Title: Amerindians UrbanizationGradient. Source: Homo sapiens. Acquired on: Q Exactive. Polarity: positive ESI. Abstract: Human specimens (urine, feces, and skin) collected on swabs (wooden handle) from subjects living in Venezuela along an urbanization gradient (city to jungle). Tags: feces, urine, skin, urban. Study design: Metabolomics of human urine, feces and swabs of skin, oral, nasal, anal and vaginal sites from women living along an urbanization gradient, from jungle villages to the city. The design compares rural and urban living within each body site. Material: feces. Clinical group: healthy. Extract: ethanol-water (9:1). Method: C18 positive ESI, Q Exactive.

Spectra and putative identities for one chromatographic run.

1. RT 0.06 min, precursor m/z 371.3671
[[95.0856,100] [C7H11+] / [81.0701,75] [C6H9+] / [109.1012,73] [C8H13+] / [149.1328,54] [C11H17+] / [135.1169,49] / [371.3665,48] [precursor] / [123.1166,48] [C9H15+] / [121.1011,39] / [163.1484,35] [C12H19+] / [83.0857,35] [C6H11+]]
-> Composition C27H47+; not identified further.

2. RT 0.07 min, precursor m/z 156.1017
[[156.1021,100] [precursor] / [95.0857,57] [C7H11+ loss of CH3NO2] / [69.0703,47] [C5H9+ loss of C3H5NO2] / [67.0546,36] [C5H7+ loss of C3H7NO2] / [97.0650,34] [C6H9O+ loss of C2H5NO] / [109.1014,25] / [55.0548,22] [C4H7+] / [81.0701,22] [C6H9+ loss of C2H5NO2] / [111.0805,19] [C7H11O+ loss of CH3NO] / [83.0858,18] [C6H11+ loss of C2H3NO2]]
-> Composition C8H14NO2+; not identified further.

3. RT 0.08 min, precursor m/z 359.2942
[[95.0857,100] [C7H11+] / [135.1171,80] / [121.1014,79] / [359.2948,79] [precursor] / [109.1013,74] [C8H13+] / [149.1323,70] [C11H17+] / [81.0701,65] [C6H9+] / [163.1481,42] [C12H19+] / [107.0856,41] [C8H11+] / [323.2725,33] [C24H35+ loss of 2 H2O]]
-> [M+H-H2O]+, C24H40O3, CC(CCC(=O)O)C1CCC2C3CCC4CC(O)CCC4(C)C3CCC12C, Lithocholic acid [level 2]

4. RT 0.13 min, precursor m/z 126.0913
[[55.0548,100] [C4H7+ loss of C3H5NO] / [126.0916,71] [precursor] / [81.0702,60] [C6H9+ loss of CH3NO] / [83.0857,54] [C6H11+ loss of HNCO] / [69.0703,30] [C5H9+ loss of C2H3NO] / [69.9927,30] / [67.0547,24] [C5H7+ loss of C2H5NO] / [79.0545,23] [C6H7+ loss of CH5NO] / [109.0651,22] [C7H9O+ loss of NH3] / [83.0494,20] [C5H7O+ loss of C2H5N]]
-> Composition C7H12NO+; not identified further.

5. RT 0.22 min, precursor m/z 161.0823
[[161.0824,100] [precursor] / [120.0557,86] [C6H6N3+ loss of C2H3N] / [93.0448,61] [C5H5N2+ loss of C3H4N2] / [68.0499,34] [C4H6N+ loss of C4H3N3] / [121.0637,26] [C6H7N3+•] / [96.0445,24] / [119.0605,22] [C7H7N2+ loss of CH2N2] / [134.0713,20] [C7H8N3+ loss of HCN] / [95.0604,18] [C5H7N2+ loss of C3H2N2] / [79.0293,14] [C4H3N2+ loss of C4H6N2]]
-> Composition C8H9N4+; not identified further.

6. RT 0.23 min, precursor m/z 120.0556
[[120.0557,100] [precursor] / [79.0293,44] [C4H3N2+ loss of C2H3N] / [93.0448,26] [C5H5N2+ loss of HCN] / [68.0499,10] / [52.0188,5] [C3H2N+ loss of C3H4N2] / [91.0543,3] / [66.0343,3] [C4H4N+ loss of C2H2N2] / [93.0700,1] / [103.0542,1] / [79.0544,1]]
-> Composition C6H6N3+; not identified further.

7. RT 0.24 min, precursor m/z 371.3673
[[95.0856,100] [C7H11+] / [81.0701,74] [C6H9+] / [109.1015,70] [C8H13+] / [149.1327,58] [C11H17+] / [135.1168,47] / [371.3686,45] [precursor] / [121.1013,40] / [123.1169,39] [C9H15+] / [163.1480,32] [C12H19+] / [83.0859,28] [C6H11+]]
-> Composition C27H47+; not identified further.

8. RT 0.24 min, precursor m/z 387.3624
[[369.3519,100] [C27H45+ loss of H2O] / [135.1169,71] / [95.0856,69] [C7H11+] / [109.1013,63] [C8H13+] / [161.1328,61] [C12H17+] / [81.0701,59] [C6H9+] / [147.1172,58] / [121.1014,40] / [97.1014,32] [C7H13+] / [243.2111,29] [C18H27+]]
-> Likely formula C27H46O ([M+H]+, ion C27H47O+). Likely class: Steroids and steroid derivatives.
Possible structures for C27H46O [M+H]+ (probability): Cholestan-3-One, CC(C)CCCC(C)C1CCC2C3CCC4CC(=O)CCC4(C)C3CCC12C, p=17%; CC(C)CCCC(C)C1CCC2C3CCC4CC(O)CCC45CC35CCC12C, p=5%; not listed, p=78%

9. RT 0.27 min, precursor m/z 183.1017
[[123.0442,100] [C7H7O2+ loss of C3H8O] / [95.0492,79] [C6H7O+ loss of C4H8O2] / [125.0598,68] [C7H9O2+ loss of C3H6O] / [123.0805,65] / [95.0857,55] [C7H11+ loss of C3H4O3] / [137.0965,51] [C9H13O+ loss of CH2O2] / [165.0914,50] [C10H13O2+ loss of H2O] / [99.0441,43] [C5H7O2+ loss of C5H8O] / [93.0700,35] [C7H9+ loss of C3H6O3] / [81.0701,32] [C6H9+]]
-> Composition C10H15O3+; not identified further.

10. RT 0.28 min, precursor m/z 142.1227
[[142.1228,100] [precursor] / [71.0859,40] [C5H11+ loss of C3H5NO] / [114.0914,28] [C6H12NO+ loss of C2H4] / [97.0649,20] [C6H9O+ loss of C2H7N] / [69.0703,16] [C5H9+ loss of C3H7NO] / [55.0549,14] [C4H7+ loss of C4H9NO] / [95.0855,14] [C7H11+ loss of CH5NO] / [83.0858,13] [C6H11+ loss of C2H5NO] / [97.1012,13] [C7H13+ loss of CH3NO] / [98.0717,12]]
-> Composition C8H16NO+; not identified further.

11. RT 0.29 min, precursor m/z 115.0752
[[69.0703,100] [C5H9+ loss of CH2O2] / [97.0650,30] [C6H9O+ loss of H2O] / [55.0548,28] [C4H7+ loss of C2H4O2] / [73.0651,16] [C4H9O+ loss of C2H2O] / [115.0754,13] [precursor] / [69.0339,11] [C4H5O+ loss of C2H6O] / [87.0442,7] [C4H7O2+ loss of C2H4] / [59.0498,3] / [70.0653,3] / [55.0185,3]]
-> Likely formula C6H10O2 ([M+H]+, ion C6H11O2+).

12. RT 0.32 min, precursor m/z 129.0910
[[69.0703,100] [C5H9+ loss of C2H4O2] / [83.0857,48] [C6H11+ loss of CH2O2] / [55.0548,46] [C4H7+ loss of C3H6O2] / [83.0494,35] [C5H7O+ loss of C2H6O] / [111.0806,17] [C7H11O+ loss of H2O] / [129.0907,12] [precursor] / [84.0446,5] / [101.0595,5] [C5H9O2+ loss of C2H4] / [93.0701,5] [C7H9+ loss of 2 H2O] / [73.0287,4] [C3H5O2+ loss of C4H8]]
-> Likely formula C7H12O2 ([M+H]+, ion C7H13O2+).

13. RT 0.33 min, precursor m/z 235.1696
[[235.1694,100] [precursor] / [57.0704,26] [C4H9+] / [179.1067,20] [C11H15O2+ loss of C4H8] / [95.0855,17] [C7H11+] / [107.0852,7] [C8H11+] / [105.0702,6] [C8H9+] / [81.0701,5] [C6H9+] / [217.1588,5] [C15H21O+ loss of H2O] / [217.1951,5] / [109.1010,5] [C8H13+]]
-> Composition C15H23O2+; not identified further.

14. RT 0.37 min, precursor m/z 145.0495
[[85.0285,100] [C4H5O2+ loss of C2H4O2] / [99.0442,91] [C5H7O2+ loss of CH2O2] / [81.0337,73] [C5H5O+ loss of CH2O2 + H2O] / [145.0494,66] [precursor] / [71.0496,47] [C4H7O+ loss of C2H2O3] / [57.0340,35] [C3H5O+ loss of C3H4O3] / [127.0392,29] [C6H7O3+ loss of H2O] / [53.0392,25] [C4H5+ loss of C2H4O4] / [69.0339,14] [C4H5O+ loss of C2H4O3] / [55.0548,13] [C4H7+ loss of C2H2O4]]
-> Level 3: related to the [M+H-H2O]+ ion of Monomethyl glutaric acid, COC(=O)CCCC(=O)O, with +O (+15.9949 Da). That gives C6H9O4+. The scaffold is a hypothesis.

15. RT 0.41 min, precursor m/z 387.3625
[[95.0856,100] [C7H11+] / [369.3527,100] [C27H45+ loss of H2O] / [135.1170,97] / [81.0702,82] [C6H9+] / [161.1324,78] [C12H17+] / [147.1168,78] / [109.1013,76] [C8H13+] / [175.1481,51] [C13H19+] / [71.0858,45] [C5H11+] / [83.0856,45] [C6H11+]]
-> Likely formula C27H46O ([M+H]+, ion C27H47O+). Likely class: Steroids and steroid derivatives.
Possible structures for C27H46O [M+H]+ (probability): Cholestan-3-One, CC(C)CCCC(C)C1CCC2C3CCC4CC(=O)CCC4(C)C3CCC12C, p=17%; CC(C)CCCC(C)C1CCC2C3CCC4CC(O)CCC45CC35CCC12C, p=5%; not listed, p=78%

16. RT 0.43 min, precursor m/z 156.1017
[[156.1021,100] [precursor] / [95.0857,57] [C7H11+ loss of CH3NO2] / [69.0703,45] [C5H9+ loss of C3H5NO2] / [67.0547,42] [C5H7+ loss of C3H7NO2] / [97.0649,34] [C6H9O+ loss of C2H5NO] / [109.1013,31] / [81.0702,21] [C6H9+ loss of C2H5NO2] / [55.0548,21] [C4H7+] / [93.0701,20] [C7H9+ loss of CH5NO2] / [95.0492,19] [C6H7O+ loss of C2H7NO]]
-> Composition C8H14NO2+; not identified further.

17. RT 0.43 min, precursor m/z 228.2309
[[228.2323,100] [precursor] / [69.0702,16] [C5H9+] / [83.0858,15] [C6H11+] / [97.1011,13] [C7H13+] / [109.1012,12] [C8H13+] / [57.0704,12] [C4H9+] / [81.0702,6] [C6H9+] / [95.0853,5] [C7H11+] / [173.1326,5] / [71.0858,5] [C5H11+]]
-> Composition C14H30NO+; not identified further.

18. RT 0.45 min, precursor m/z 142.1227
[[142.1228,100] [precursor] / [71.0859,40] [C5H11+ loss of C3H5NO] / [114.0915,27] [C6H12NO+ loss of C2H4] / [97.0649,20] [C6H9O+ loss of C2H7N] / [69.0703,17] [C5H9+ loss of C3H7NO] / [55.0548,17] [C4H7+ loss of C4H9NO] / [95.0856,16] [C7H11+ loss of CH5NO] / [83.0857,16] [C6H11+ loss of C2H5NO] / [81.0701,14] [C6H9+ loss of C2H7NO] / [98.0717,12]]
-> Composition C8H16NO+; not identified further.

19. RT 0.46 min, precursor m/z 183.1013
[[123.0441,100] [C7H7O2+ loss of C3H8O] / [95.0492,80] [C6H7O+ loss of C4H8O2] / [125.0597,69] [C7H9O2+ loss of C3H6O] / [123.0805,65] / [165.0909,60] [C10H13O2+ loss of H2O] / [95.0856,56] [C7H11+ loss of C3H4O3] / [137.0961,52] [C9H13O+ loss of CH2O2] / [99.0441,45] [C5H7O2+ loss of C5H8O] / [183.1018,37] [precursor] / [81.0702,34] [C6H9+]]
-> Composition C10H15O3+; not identified further.

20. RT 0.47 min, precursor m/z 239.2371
[[95.0856,100] [C7H11+] / [57.0704,92] [C4H9+] / [81.0700,72] [C6H9+] / [71.0859,69] [C5H11+] / [109.1014,55] [C8H13+] / [83.0858,39] [C6H11+] / [69.0703,38] [C5H9+] / [67.0547,33] [C5H7+] / [85.1013,32] [C6H13+] / [153.0916,26]]
-> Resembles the [M+H-H2O]+ spectrum of stearic acid (CCCCCCCCCCCCCCCCCC(=O)O, m/z 267.2682); the precursor differs by -C2H4. That gives C16H31O+. The scaffold is a hypothesis.

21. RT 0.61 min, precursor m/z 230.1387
[[230.1388,100] [precursor] / [184.1334,99] [C10H18NO2+ loss of CH2O2] / [166.1229,30] [C10H16NO+ loss of CH2O2 + H2O] / [86.0966,14] [C5H12N+] / [207.0175,14] / [189.0071,12] / [194.1176,8] [C11H16NO2+ loss of 2 H2O] / [167.0705,7] [C9H11O3+ loss of C2H9NO] / [84.0809,5] [C5H10N+] / [116.0708,5] [C5H10NO2+]]
-> Likely formula C11H19NO4 ([M+H]+, ion C11H20NO4+). Likely class: Carboxylic acids and derivatives.
Possible structures for C11H19NO4 [M+H]+ (probability): 1-(5-carboxypentyl)pyrrolidine-2-carboxylic acid, O=C(O)CCCCCN1CCCC1C(=O)O, p=48%; CC(C)CC(C(=O)O)N1CCCC1C(=O)O, p=4%; not listed, p=48%

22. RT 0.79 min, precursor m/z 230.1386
[[230.1389,100] [precursor] / [184.1334,90] [C10H18NO2+ loss of CH2O2] / [166.1229,28] [C10H16NO+ loss of CH2O2 + H2O] / [86.0966,16] [C5H12N+] / [116.0708,8] [C5H10NO2+] / [72.0812,7] [C4H10N+] / [167.0706,7] [C9H11O3+ loss of C2H9NO] / [189.0441,6] / [194.1175,5] [C11H16NO2+ loss of 2 H2O] / [207.0546,3]]
-> Likely formula C11H19NO4 ([M+H]+, ion C11H20NO4+).

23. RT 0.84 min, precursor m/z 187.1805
[[86.0966,100] [C5H12N+] / [187.1806,58] [precursor] / [170.1541,35] [C10H20NO+ loss of NH3] / [145.1337,23] [C7H17N2O+ loss of C3H6] / [128.1071,20] [C7H14NO+ loss of C3H9N] / [103.1231,11] [C5H15N2+ loss of C5H8O] / [57.0704,10] [C4H9+] / [85.0650,9] [C5H9O+] / [114.0915,5] [C6H12NO+ loss of C4H11N] / [87.0999,2]]
-> Composition C10H23N2O+; not identified further.

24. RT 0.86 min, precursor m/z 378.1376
[[199.0603,100] [C9H11O5+] / [155.0704,70] [C8H11O3+] / [140.0470,55] [C7H8O3+•] / [181.0862,23] [C10H13O3+] / [282.0281,18] / [123.0443,16] [C7H7O2+] / [264.0174,14] / [85.0285,11] [C4H5O2+] / [199.0967,11] [C10H15O4+] / [181.0499,10] [C9H9O4+]]
-> [M+NH4]+ of C15H20O10: Glucosyringic acid, COc1cc(C(=O)O)cc(OC)c1OC1OC(CO)C(O)C(O)C1O, or an isomer much like it.
Possible structures for C15H20O10 [M+NH4]+ (probability): Glucosyringic acid, COc1cc(C(=O)O)cc(OC)c1OC1OC(CO)C(O)C(O)C1O, p=35%; Benzoic acid + 1O, 2MeO, O-Hex, COc1cc(C(=O)OC2OC(CO)C(O)C(O)C2O)cc(OC)c1O, p=18%; not listed, p=47%

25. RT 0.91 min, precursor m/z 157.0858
[[97.0649,100] [C6H9O+ loss of C2H4O2] / [139.0754,31] [C8H11O2+ loss of H2O] / [111.0805,28] [C7H11O+ loss of CH2O2] / [157.0861,12] [precursor] / [93.0700,10] [C7H9+ loss of CH2O2 + H2O] / [125.0026,7] / [140.1070,6] / [55.0184,6] [C3H3O+] / [112.0759,5] / [118.0463,5]]
-> Composition C8H13O3+; not identified further.

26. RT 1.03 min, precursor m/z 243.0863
[[155.0704,100] [C8H11O3+ loss of C3H4O3] / [181.0497,66] [C9H9O4+ loss of C2H6O2] / [140.0469,59] [C7H8O3+•] / [193.0497,28] [C10H9O4+ loss of CH6O2] / [207.0654,26] [C11H11O4+ loss of 2 H2O] / [165.1389,22] / [165.0548,19] [C9H9O3+ loss of C2H6O3] / [225.1601,19] / [225.0761,17] [C11H13O5+ loss of H2O] / [137.0598,16] [C8H9O2+]]
-> Likely formula C11H14O6 ([M+H]+, ion C11H15O6+). Likely class: Organooxygen compounds.
Possible structures for C11H14O6 [M+H]+ (probability): 2,3-dihydroxy-1-(4-hydroxy-3,5-dimethoxyphenyl)propan-1-one, COc1cc(C(=O)C(O)CO)cc(OC)c1O, p=48%; methyl 2-hydroxy-2-(4-hydroxy-3,5-dimethoxyphenyl)acetate, COC(=O)C(O)c1cc(OC)c(O)c(OC)c1, p=4%; not listed, p=48%

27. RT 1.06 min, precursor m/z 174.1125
[[100.0758,100] [C5H10NO+ loss of C3H6O2] / [130.1228,13] [C7H16NO+ loss of CO2] / [97.0649,11] [C6H9O+ loss of C2H7NO2] / [139.0755,7] [C8H11O2+ loss of H2O + NH3] / [95.0856,6] [C7H11+ loss of CH5NO3] / [128.1435,6] / [156.1384,5] / [112.1122,5] [C7H14N+ loss of CH2O3] / [156.1019,5] [C8H14NO2+ loss of H2O] / [86.0602,5] [C4H8NO+ loss of C4H8O2]]
-> Composition C8H16NO3+; not identified further.

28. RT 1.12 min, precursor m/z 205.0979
[[188.0708,100] [C11H10NO2+ loss of NH3] / [146.0602,75] [C9H8NO+ loss of C2H5NO] / [144.0809,12] [C10H10N+ loss of CH3NO2] / [159.0919,8] [C10H11N2+ loss of CH2O2] / [118.0652,8] [C8H8N+ loss of C3H5NO2] / [132.0809,5] [C9H10N+ loss of C2H3NO2] / [205.0976,4] [precursor] / [170.0602,4] [C11H8NO+ loss of H2O + NH3] / [147.0418,3] / [189.0743,2]]
-> [M+H]+ of Tryptophan (C11H12N2O2); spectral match. NC(Cc1c[nH]c2ccccc12)C(=O)O The isomer O=C(O)CNCc1c[nH]c2ccccc12 fits about as well.

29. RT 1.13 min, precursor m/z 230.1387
[[230.1387,100] [precursor] / [116.0707,100] [C5H10NO2+] / [184.1334,91] [C10H18NO2+ loss of CH2O2] / [86.0966,59] [C5H12N+] / [72.0812,24] [C4H10N+] / [166.1227,20] [C10H16NO+ loss of CH2O2 + H2O] / [70.0655,15] [C4H8N+] / [117.0742,8] / [97.0651,7] [C6H9O+] / [81.0702,7] [C6H9+]]
-> Likely formula C11H19NO4 ([M+H]+, ion C11H20NO4+).

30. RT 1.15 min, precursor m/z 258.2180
[[86.0966,100] [C5H12N+] / [258.2178,70] [precursor] / [103.1231,55] [C5H15N2+] / [128.1071,52] [C7H14NO+] / [240.1592,16] / [100.0759,9] [C5H10NO+] / [156.1018,9] [C8H14NO2+] / [70.0655,8] [C4H8N+] / [142.1233,7] [C8H16NO+] / [140.0681,7]]
-> Likely formula C13H27N3O2 ([M+H]+, ion C13H28N3O2+).
Possible structures for C13H27N3O2 [M+H]+ (probability): CC(=O)NC(CC(C)C)C(=O)NCCCCCN (in silico), p=10%; CCC(C)C(NC(C)=O)C(=O)NCCCCCN (in silico), p=8%; not listed, p=82%

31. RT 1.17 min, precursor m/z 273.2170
[[86.0966,100] [C5H12N+] / [84.0810,40] [C5H10N+] / [142.0865,40] [C7H12NO2+] / [273.2166,28] [precursor] / [114.0915,19] [C6H12NO+] / [159.1131,14] [C7H15N2O2+] / [232.9285,13] / [98.0965,13] [C6H12N+] / [103.1231,10] [C5H15N2+] / [255.2073,8] [C14H27N2O2+ loss of H2O]]
-> Likely formula C14H28N2O3 ([M+H]+, ion C14H29N2O3+).

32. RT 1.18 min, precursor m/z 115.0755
[[69.0703,100] [C5H9+ loss of CH2O2] / [73.0651,15] [C4H9O+ loss of C2H2O] / [56.9653,8] / [115.0755,7] [precursor] / [97.0649,7] [C6H9O+ loss of H2O] / [55.0548,6] [C4H7+ loss of C2H4O2] / [70.0736,3] / [79.0545,3] / [96.0808,2] / [67.0547,2]]
-> Likely formula C6H10O2 ([M+H]+, ion C6H11O2+).

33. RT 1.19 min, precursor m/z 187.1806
[[86.0966,100] [C5H12N+] / [187.1806,62] [precursor] / [170.1541,45] [C10H20NO+ loss of NH3] / [103.1231,10] [C5H15N2+ loss of C5H8O] / [146.0601,10] / [85.0650,9] [C5H9O+] / [57.0704,7] [C4H9+] / [114.0915,6] [C6H12NO+ loss of C4H11N] / [123.0805,4] / [69.0702,3]]
-> Likely formula C10H22N2O ([M+H]+, ion C10H23N2O+).

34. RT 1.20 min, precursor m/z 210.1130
[[210.1126,100] [precursor] / [96.0445,57] [C5H6NO+] / [187.0082,34] / [140.0341,15] [C6H6NO3+ loss of C5H10] / [151.0754,15] [C9H11O2+ loss of C2H5NO] / [109.0649,15] [C7H9O+] / [192.1020,14] [C11H14NO2+ loss of H2O] / [109.0761,14] / [71.0495,11] [C4H7O+] / [59.0497,11] [C3H7O+]]
-> Composition C11H16NO3+; not identified further.
Possible structures for C11H15NO3 [M+H]+ (probability): CN1C(=O)C2(C)C3CCC(O3)C2(C)C1=O, p=11%; CC12C(=O)C(N)C(=O)C1(C)C1CCC2O1, p=4%; not listed, p=85%

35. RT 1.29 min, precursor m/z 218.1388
[[183.1017,100] [C10H15O3+ loss of H2O + NH3] / [172.1333,45] [C9H18NO2+ loss of CH2O2] / [154.1228,43] [C9H16NO+ loss of CH2O2 + H2O] / [99.0441,30] [C5H7O2+] / [165.0912,25] [C10H13O2+ loss of 2 H2O + NH3] / [155.1068,13] [C9H15O2+ loss of CH5NO2] / [109.1013,8] [C8H13+] / [137.0963,8] [C9H13O+ loss of CH7NO3] / [123.0805,8] / [127.0754,7] [C7H11O2+ loss of C3H9NO2]]
-> Composition C10H20NO4+; not identified further.

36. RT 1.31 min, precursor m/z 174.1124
[[90.0550,100] [C3H8NO2+ loss of C5H8O] / [97.0649,81] [C6H9O+ loss of C2H7NO2] / [156.1019,76] [C8H14NO2+ loss of H2O] / [85.0650,44] [C5H9O+ loss of C3H7NO2] / [57.0704,34] [C4H9+] / [146.0602,32] / [137.0598,30] / [109.0649,28] [C7H9O+ loss of CH7NO2] / [155.1068,27] / [95.0856,20] [C7H11+ loss of CH5NO3]]
-> Composition C8H16NO3+; not identified further.

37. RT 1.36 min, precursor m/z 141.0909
[[97.0648,100] [C6H9O+ loss of C2H4O] / [81.0701,67] [C6H9+ loss of C2H4O2] / [95.0856,53] [C7H11+ loss of CH2O2] / [123.0804,31] / [85.0285,30] [C4H5O2+ loss of C4H8] / [141.0910,19] [precursor] / [113.9637,14] / [55.0184,10] [C3H3O+ loss of C5H10O] / [67.0546,9] [C5H7+ loss of C3H6O2] / [56.9653,9]]
-> Composition C8H13O2+; not identified further.

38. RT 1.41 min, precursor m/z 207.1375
[[149.0962,100] [C10H13O+ loss of C3H6O] / [84.9599,95] / [207.1383,42] [precursor] / [143.9968,32] / [162.0549,24] / [161.0121,19] / [107.0854,19] [C8H11+] / [190.1225,18] / [102.9703,18] / [125.9865,15]]
-> Composition C13H19O2+; not identified further.
